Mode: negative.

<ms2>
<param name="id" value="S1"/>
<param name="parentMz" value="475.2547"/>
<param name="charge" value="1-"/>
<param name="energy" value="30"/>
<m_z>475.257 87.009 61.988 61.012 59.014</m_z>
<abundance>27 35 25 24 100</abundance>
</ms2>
Ion formula C23H39O10-; adduct and structure open. Another ion of the same compound would help confirm this. RT 167 s.
Assigned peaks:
  m/z 475.257 C23H39O10- precursor
  m/z 87.009 C3H3O3-
  m/z 59.014 C2H3O2-

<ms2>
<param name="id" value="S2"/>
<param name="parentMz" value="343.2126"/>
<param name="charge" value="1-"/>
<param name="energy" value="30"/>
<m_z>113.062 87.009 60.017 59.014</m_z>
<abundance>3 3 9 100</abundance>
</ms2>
Ion formula C18H31O6-; adduct and structure open. RT 167 s.
Assigned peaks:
  m/z 59.014 C2H3O2-

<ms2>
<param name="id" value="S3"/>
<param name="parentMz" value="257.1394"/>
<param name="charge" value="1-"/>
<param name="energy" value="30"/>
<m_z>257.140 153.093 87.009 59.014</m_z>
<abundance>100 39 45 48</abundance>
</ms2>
Ion formula C13H21O5-; adduct and structure open. RT 168 s.
Assigned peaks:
  m/z 257.140 C13H21O5- precursor
  m/z 153.093 C9H13O2- (loss of C4H8O3)
  m/z 87.009 C3H3O3- (loss of C10H18O2)
  m/z 59.014 C2H3O2- (loss of C11H18O3)

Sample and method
Source: Caenorhabditis elegans
Acquired on: Thermo Orbitrap ID-X Tribrid
Study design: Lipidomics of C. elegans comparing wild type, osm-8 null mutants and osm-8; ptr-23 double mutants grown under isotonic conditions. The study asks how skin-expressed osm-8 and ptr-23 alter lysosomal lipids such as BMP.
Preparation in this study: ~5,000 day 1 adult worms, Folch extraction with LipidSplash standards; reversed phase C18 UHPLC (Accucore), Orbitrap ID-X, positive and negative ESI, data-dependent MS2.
Medium: NGM plates with OP50, 51 mM NaCl
Time: day 1 adult
Material: whole worms (day 1 adults)
Genotype: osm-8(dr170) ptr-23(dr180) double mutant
Method: negative mode lipidomics, C18
Data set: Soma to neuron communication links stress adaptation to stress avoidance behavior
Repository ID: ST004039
